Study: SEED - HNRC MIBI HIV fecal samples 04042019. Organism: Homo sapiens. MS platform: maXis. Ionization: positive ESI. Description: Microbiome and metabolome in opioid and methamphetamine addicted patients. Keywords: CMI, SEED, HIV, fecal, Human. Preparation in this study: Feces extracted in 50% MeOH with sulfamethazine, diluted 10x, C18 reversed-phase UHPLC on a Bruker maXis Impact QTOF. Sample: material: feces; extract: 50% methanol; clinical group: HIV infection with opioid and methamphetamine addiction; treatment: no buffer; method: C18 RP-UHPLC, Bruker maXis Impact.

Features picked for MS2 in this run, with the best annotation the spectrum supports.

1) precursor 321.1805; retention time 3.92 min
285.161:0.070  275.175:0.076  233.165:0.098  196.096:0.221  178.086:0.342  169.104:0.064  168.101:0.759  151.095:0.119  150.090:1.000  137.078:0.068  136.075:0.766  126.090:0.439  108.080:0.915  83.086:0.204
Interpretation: C17H25N2O4+; most likely C17H24N2O4 as [M+H]+. No structure assigned. (p = 0.91)

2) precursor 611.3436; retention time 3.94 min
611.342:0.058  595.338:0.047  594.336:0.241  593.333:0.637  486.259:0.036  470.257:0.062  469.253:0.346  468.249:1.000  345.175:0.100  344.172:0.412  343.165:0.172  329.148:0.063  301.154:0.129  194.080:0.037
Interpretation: Main product ions: 593.333 C33H45N4O6+, 344.172 C22H22N3O+, 343.165 C19H23N2O4+, 301.154 C17H21N2O3+. C33H47N4O7+; most likely C33H46N4O7 as [M+H]+. No structure assigned. Likely class: Tetrapyrroles and derivatives. (p = 0.99).
Structure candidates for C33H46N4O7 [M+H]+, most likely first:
  CCC1C(C=C2NC(Cc3[nH]c(CC4NC(=O)C(C(C)O)=C4C)c(C)c3CCC(=O)O)=C(CCC(=O)O)C2C)NC(=O)C1C, p=0.06
  CC=C1C(O)NC(Cc2[nH]c(C=c3[nH]c(=C(O)C4NC(=O)C(C)C4CC)c(C)c3CCC(=O)O)c(CCC(=O)O)c2C)C1C, p=0.06
  not listed, p=0.88

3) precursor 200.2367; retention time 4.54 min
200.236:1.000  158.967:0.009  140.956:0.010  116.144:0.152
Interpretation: Composition C13H30N+; not identified further. Likely class: Organonitrogen compounds. (p = 0.97)

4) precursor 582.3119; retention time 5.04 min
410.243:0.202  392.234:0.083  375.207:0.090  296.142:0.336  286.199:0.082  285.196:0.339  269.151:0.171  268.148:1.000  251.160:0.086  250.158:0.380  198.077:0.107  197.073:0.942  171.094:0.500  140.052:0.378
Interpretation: No annotation.

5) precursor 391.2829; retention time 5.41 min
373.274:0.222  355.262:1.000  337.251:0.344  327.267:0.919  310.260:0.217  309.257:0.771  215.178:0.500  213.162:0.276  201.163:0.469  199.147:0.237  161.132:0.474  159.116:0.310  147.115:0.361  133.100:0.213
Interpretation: The precursor loses H4O2 (two waters) to 355.262. C24H38O4, seen as [M+H]+. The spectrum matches 12-Ketolithocholic acid, CC(CCC(=O)O)C1CCC2C3CCC4CC(O)CCC4(C)C3CC(=O)C12C (MSI level 2). Belongs to Lipids and lipid-like molecules / Steroids and steroid derivatives.

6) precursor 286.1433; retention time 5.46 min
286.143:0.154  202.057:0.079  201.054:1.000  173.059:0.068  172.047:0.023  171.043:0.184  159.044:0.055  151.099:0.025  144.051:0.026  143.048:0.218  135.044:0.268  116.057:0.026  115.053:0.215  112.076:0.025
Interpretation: Peaks explained: 201.054 C12H9O3+, 143.048 C10H7O+, 135.044 C8H7O2+. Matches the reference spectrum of Piperine. Formula C17H19NO3, ion [M+H]+, structure O=C(C=CC=Cc1ccc2c(c1)OCO2)N1CCCCC1. Class: Alkaloids and derivatives.

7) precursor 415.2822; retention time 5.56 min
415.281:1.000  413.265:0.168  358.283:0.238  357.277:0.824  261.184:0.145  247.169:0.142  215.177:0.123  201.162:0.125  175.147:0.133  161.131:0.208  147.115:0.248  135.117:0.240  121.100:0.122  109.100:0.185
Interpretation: Fragments: 357.277 C24H37O2+, 147.115 C11H15+. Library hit: ChenoDeoxyCholic acid; C24H40O4; [M+Na]+; CC(CCC(=O)O)C1CCC2C3C(O)CC4CC(O)CCC4(C)C3CCC12C. The isomer Isodeoxycholic acid (CC(CCC(=O)O)C1CCC2C3C(O)CC4CCCCC4(C)C3CC(O)C12C) fits about as well. Compound class: Lipids and lipid-like molecules > Steroids and steroid derivatives.

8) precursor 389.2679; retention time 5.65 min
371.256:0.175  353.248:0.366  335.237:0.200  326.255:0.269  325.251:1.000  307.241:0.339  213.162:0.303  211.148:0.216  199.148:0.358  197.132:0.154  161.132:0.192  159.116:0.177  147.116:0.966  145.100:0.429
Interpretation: Fragment formulas: 325.251 C23H33O+, 147.116 C11H15+. Composition C24H37O4+; not identified further. Likely class: Steroids and steroid derivatives. (p = 1.00)

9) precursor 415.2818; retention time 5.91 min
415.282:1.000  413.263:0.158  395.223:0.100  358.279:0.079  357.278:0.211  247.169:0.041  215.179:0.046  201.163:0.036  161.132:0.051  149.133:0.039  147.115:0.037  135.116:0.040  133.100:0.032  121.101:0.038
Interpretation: [M+Na]+ of C24H40O4: Deoxycholic acid, CC(CCC(=O)O)C1CCC2C3CCC4CC(O)CCC4(C)C3CC(O)C12C, or an isomer much like it. Likely class: Steroids and steroid derivatives. (p = 0.94).
Structure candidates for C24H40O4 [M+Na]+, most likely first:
  Deoxycholic acid, CC(CCC(=O)O)C1CCC2C3CCC4CC(O)CCC4(C)C3CC(O)C12C, p=0.45
  CC(CCC(=O)O)C1CCC2C3CCC4CC(O)CCC4(C)C3C(O)CC12C, p=0.06
  ChenoDeoxyCholic acid, CC(CCC(=O)O)C1CCC2C3C(O)CC4CC(O)CCC4(C)C3CCC12C, p=0.05
  CC(CCC(=O)O)C1CC(O)C2C3CCC4CC(O)CCC4(C)C3CCC12C, p=0.03
  Avideoxycholic acid, CC(CCC(=O)O)C1C(O)CC2C3CCC4CC(O)CCC4(C)C3CCC21C, p=0.03
  not listed, p=0.38

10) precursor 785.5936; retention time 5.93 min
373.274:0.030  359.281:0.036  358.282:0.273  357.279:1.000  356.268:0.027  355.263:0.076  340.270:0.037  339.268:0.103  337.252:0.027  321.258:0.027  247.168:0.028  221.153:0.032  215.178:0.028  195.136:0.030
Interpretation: Assigned ions: 357.279 C24H37O2+, 355.263 C24H35O2+, 339.268 C24H35O+. Composition C48H81O8+; not identified further. Likely class: Steroids and steroid derivatives. (p = 1.00).
Structure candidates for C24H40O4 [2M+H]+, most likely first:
  Deoxycholic acid, CC(CCC(=O)O)C1CCC2C3CCC4CC(O)CCC4(C)C3CC(O)C12C, p=0.30
  ChenoDeoxyCholic acid, CC(CCC(=O)O)C1CCC2C3C(O)CC4CC(O)CCC4(C)C3CCC12C, p=0.13
  Hyodeoxycholic acid, CC(CCC(=O)O)C1CCC2C3CC(O)C4CC(O)CCC4(C)C3CCC12C, p=0.05
  CC(CCC(=O)O)C1CCC2C3CCC4CC(O)CCC4(C)C3C(O)CC12C, p=0.04
  1beta,3alpha-Dihydroxy-5beta-cholan-24-oic Acid, CC(CCC(=O)O)C1CCC2C3CCC4CC(O)CC(O)C4(C)C3CCC12C, p=0.03
  not listed, p=0.45

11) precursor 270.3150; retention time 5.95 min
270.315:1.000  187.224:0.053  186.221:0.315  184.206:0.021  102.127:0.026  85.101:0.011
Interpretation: Fragment formulas: 186.221 C12H28N+, 102.127 C6H16N+. Composition C18H40N+; not identified further. Likely class: Organonitrogen compounds. (p = 1.00)

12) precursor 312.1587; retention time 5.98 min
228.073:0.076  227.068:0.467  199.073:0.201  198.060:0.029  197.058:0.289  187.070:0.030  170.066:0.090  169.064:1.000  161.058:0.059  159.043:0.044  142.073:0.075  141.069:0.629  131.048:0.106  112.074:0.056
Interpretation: Peaks explained: 227.068 C14H11O3+, 199.073 C13H11O2+, 197.058 C13H9O2+, 169.064 C12H9O+, 141.069 C11H9+, 131.048 C9H7O+. Composition C19H22NO3+; not identified further. Likely class: Benzodioxoles. (p = 1.00)

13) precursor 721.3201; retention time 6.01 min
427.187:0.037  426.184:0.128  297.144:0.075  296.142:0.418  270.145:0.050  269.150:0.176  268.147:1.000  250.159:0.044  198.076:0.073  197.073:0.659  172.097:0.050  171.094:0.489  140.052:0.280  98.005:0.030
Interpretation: Main product ions: 268.147 C13H22N3OS+, 197.073 C9H13N2OS+, 171.094 C8H15N2S+, 140.052 C7H10NS+. Ritonavir, C37H48N6O5S2, [M+H]+, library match (level 2). SMILES CC(C)c1nc(CN(C)C(=O)NC(C(=O)NC(Cc2ccccc2)CC(O)C(Cc2ccccc2)NC(=O)OCc2cncs2)C(C)C)cs1. (Organic acids and derivatives / Carboxylic acids and derivatives)

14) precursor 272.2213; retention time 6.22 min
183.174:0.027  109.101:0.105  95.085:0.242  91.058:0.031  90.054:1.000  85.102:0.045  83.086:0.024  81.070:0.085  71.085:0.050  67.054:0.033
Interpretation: Peaks explained: 109.101 C8H13+, 95.085 C7H11+, 90.054 C3H8NO2+, 85.102 C6H13+, 81.070 C6H9+, 71.085 C5H11+. Composition C15H30NO3+; not identified further. Likely class: Carboxylic acids and derivatives. (p = 1.00)

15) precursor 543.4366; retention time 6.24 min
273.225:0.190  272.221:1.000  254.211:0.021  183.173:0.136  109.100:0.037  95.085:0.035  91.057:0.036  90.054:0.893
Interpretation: Composition C30H59N2O6+; not identified further. Likely class: Carboxylic acids and derivatives. (p = 0.99)

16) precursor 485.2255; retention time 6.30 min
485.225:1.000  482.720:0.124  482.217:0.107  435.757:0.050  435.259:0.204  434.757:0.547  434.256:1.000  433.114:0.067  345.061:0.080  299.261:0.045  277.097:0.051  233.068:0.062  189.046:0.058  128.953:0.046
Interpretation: Unassigned.

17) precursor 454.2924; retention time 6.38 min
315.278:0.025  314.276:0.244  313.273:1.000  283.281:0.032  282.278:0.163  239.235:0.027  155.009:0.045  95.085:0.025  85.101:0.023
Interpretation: LPE 16:0, C21H44NO7P, [M+H]+; lysophosphatidylethanolamine by its class-specific fragments.

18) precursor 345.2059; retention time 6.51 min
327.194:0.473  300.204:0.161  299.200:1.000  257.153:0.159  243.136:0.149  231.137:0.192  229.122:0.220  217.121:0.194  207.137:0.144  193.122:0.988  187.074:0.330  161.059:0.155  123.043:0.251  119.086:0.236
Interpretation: The precursor loses H2O (water) to 327.194, CH2O2 (formic acid (or H2O + CO)) to 299.200. Tentative: 11-Nor-9-carboxy-.DELTA.9-THC (C21H28O4, [M+H]+), CCCCCc1cc(O)c2c(c1)OC(C)(C)C1CCC(C(=O)O)=CC21, or a close isomer. Compound class: Organoheterocyclic compounds > Benzopyrans.

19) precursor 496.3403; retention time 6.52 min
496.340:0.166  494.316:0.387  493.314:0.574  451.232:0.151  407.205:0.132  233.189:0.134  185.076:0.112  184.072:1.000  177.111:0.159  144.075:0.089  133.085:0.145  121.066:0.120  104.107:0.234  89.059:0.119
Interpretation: Peaks explained: 233.189 C16H25O+, 184.072 C5H15NO4P+, 104.107 C5H14NO+. Fragments are those of a lysophosphatidylcholine. Mass fits LPC 16:0, C24H50NO7P, as [M+H]+.

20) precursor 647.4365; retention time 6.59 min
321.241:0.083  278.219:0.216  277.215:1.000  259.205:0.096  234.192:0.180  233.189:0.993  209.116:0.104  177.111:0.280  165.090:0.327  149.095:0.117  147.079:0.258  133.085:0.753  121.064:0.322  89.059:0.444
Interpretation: C34H63O11+; most likely C34H62O11 as [M+H]+. No structure assigned. (p = 0.94).
Structure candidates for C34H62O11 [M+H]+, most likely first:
  Oxtoxynol-10, CC(C)(C)CC(C)(C)c1ccc(OCCOCCOCCOCCOCCOCCOCCOCCOCCOCCO)cc1, p=0.45
  CCCCCCCCc1ccc(OCCOCCOCCOCCOCCOCCOCCOCCOCCOCCO)cc1, p=0.10
  CC(C)(C)CC(C)(C)c1ccccc1OCCOCCOCCOCCOCCOCCOCCOCCOCCOCCO, p=0.04
  not listed, p=0.41

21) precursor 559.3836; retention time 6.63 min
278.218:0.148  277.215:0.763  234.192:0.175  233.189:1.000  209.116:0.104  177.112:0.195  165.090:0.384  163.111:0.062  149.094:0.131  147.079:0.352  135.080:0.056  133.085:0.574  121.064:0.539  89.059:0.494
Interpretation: Fragments: 277.215 C18H29O2+, 233.189 C16H25O+, 133.085 C6H13O3+. C30H55O9+; most likely C30H54O9 as [M+H]+. No structure assigned. (p = 0.92).
Structure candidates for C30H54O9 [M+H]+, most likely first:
  Anapoe-X-114, CC(C)(C)CC(C)(C)c1ccc(OCCOCCOCCOCCOCCOCCOCCOCCO)cc1, p=0.38
  CCCCCCCCc1ccc(OCCOCCOCCOCCOCCOCCOCCOCCO)cc1, p=0.15
  not listed, p=0.47

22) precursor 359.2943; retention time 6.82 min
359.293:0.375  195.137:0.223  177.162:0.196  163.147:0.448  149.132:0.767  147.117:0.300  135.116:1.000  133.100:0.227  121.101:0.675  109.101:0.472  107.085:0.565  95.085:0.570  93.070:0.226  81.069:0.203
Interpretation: Fragments: 149.132 C11H17+, 135.116 C10H15+, 121.101 C9H13+. Composition C24H39O2+; not identified further. Likely class: Steroids and steroid derivatives. (p = 1.00)

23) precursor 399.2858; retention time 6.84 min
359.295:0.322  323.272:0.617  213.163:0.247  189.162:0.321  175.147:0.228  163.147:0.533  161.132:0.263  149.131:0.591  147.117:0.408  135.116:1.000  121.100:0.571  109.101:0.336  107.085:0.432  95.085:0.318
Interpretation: Fragments: 323.272 C24H35+, 149.131 C11H17+, 135.116 C10H15+. Neutral formula C24H40O3 ([M+Na]+); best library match Lithocholic acid, SMILES CC(CCC(=O)O)C1CCC2C3CCC4CC(O)CCC4(C)C3CCC12C. Compound class: Steroids and steroid derivatives.

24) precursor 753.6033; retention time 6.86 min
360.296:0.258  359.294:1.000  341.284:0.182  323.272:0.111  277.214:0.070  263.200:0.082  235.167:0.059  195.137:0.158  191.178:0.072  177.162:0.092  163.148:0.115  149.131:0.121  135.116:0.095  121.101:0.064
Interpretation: Composition C48H81O6+; not identified further. Likely class: Steroids and steroid derivatives. (p = 1.00)

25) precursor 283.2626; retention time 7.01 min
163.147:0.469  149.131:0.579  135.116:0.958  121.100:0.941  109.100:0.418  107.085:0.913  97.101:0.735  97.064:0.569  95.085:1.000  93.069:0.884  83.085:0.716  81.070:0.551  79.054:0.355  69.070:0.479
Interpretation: Fragment formulas: 135.116 C10H15+, 95.085 C7H11+. C18H35O2+; most likely C18H34O2 as [M+H]+. No structure assigned. Likely class: Fatty Acyls. (p = 0.86)

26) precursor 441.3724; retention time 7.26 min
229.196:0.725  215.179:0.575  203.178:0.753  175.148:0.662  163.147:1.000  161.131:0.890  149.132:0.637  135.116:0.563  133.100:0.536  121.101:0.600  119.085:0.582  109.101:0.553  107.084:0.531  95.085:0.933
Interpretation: Fragment formulas: 203.178 C15H23+, 175.148 C13H19+, 163.147 C12H19+, 161.131 C12H17+, 149.132 C11H17+, 95.085 C7H11+. Neutral formula C30H48O2 ([M+H]+); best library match Soyaspongenol C, SMILES CC1(C)C=CC2(C)CCC3(C)C(=CCC4C5(C)CCC(O)C(C)(CO)C5CCC43C)C2C1. Compound class: Lipids and lipid-like molecules > Prenol lipids.

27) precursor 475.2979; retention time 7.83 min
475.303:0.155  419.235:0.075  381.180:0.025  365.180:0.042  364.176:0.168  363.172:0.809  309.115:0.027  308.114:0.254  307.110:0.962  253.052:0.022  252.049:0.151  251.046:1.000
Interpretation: Fragment formulas: 363.172 C20H28O4P+, 251.046 C12H12O4P+. C28H44O4P+; most likely C28H43O4P as [M+H]+. No structure assigned. Likely class: Organic phosphoric acids and derivatives. (p = 0.90).
Structure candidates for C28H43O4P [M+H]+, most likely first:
  bis(2,4-ditert-butylphenyl) hydrogen phosphate, CC(C)(C)c1ccc(OP(=O)(O)Oc2ccc(C(C)(C)C)cc2C(C)(C)C)c(C(C)(C)C)c1, p=0.30
  bis(2,6-ditert-butylphenyl) hydrogen phosphate, CC(C)(C)c1cccc(C(C)(C)C)c1OP(=O)(O)Oc1c(C(C)(C)C)cccc1C(C)(C)C, p=0.07
  CC(C)(C)CC(C)(C)c1ccc(OP(=O)(O)Oc2ccc(C(C)(C)CC(C)(C)C)cc2)cc1, p=0.04
  bis(3,5-ditert-butylphenyl) hydrogen phosphate, CC(C)(C)c1cc(OP(=O)(O)Oc2cc(C(C)(C)C)cc(C(C)(C)C)c2)cc(C(C)(C)C)c1, p=0.03
  not listed, p=0.56

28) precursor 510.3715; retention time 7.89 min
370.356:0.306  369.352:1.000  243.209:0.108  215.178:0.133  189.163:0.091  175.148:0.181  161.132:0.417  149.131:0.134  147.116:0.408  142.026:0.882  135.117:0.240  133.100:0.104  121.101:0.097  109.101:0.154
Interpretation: The precursor loses C2H8NO4P (phosphoethanolamine) to 369.352. C29H52NO4P, [M+H]+, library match (level 2). SMILES CC(C)CCCC(C)C1CCC2C3CC=C4CC(OP(=O)(O)OCCN)CCC4(C)C3CCC12C

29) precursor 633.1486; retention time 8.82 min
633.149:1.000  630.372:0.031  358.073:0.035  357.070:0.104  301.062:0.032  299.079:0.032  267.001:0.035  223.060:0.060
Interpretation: No confident match or formula.

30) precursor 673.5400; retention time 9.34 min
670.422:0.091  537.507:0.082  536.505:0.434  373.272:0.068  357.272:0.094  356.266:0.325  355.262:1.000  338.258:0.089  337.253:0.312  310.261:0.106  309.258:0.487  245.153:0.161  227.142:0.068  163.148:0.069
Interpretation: Fragments: 355.262 C24H35O2+, 337.253 C24H33O+, 309.258 C23H33+, 245.153 C16H21O2+. C42H73O6+; most likely C42H72O6 as [M+H]+. No structure assigned. Likely class: Steroids and steroid derivatives. (p = 0.94).
Structure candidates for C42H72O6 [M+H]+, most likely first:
  CCCCCCC(O)CCCCCCCCCCC(=O)OC1CCC2(C)C(CCC3C2CC(=O)C2(C)C(C(C)CCC(=O)O)CCC32)C1 (in silico), p=0.09
  CCCCCCCCC=CCCCCCCCC(=O)OC1CCC2(C)C(C1)CC(O)C1C2CC(O)C2(C)C(C(C)CCC(=O)O)CCC12, p=0.07
  not listed, p=0.84

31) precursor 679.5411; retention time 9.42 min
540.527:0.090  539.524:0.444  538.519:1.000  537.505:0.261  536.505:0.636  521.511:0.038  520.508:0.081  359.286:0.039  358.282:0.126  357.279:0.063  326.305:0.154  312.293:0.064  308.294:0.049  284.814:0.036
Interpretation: Peaks explained: 538.519 C34H68NO3+, 520.508 C34H66NO2+, 357.279 C24H37O2+, 326.305 C20H40NO2+. [M+H]+ of PE-Cer 34:0;O3, C36H75N2O7P. (p = 0.96)

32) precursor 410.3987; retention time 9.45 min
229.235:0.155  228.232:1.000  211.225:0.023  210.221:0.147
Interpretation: Fragment formulas: 228.232 C14H30NO+, 210.221 C14H28N+. Composition C26H52NO2+; not identified further. Likely class: Fatty Acyls. (p = 0.97)

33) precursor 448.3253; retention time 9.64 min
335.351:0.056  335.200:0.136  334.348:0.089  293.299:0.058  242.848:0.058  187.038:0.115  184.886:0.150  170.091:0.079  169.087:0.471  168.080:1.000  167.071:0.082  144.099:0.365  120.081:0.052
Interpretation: Unknown.
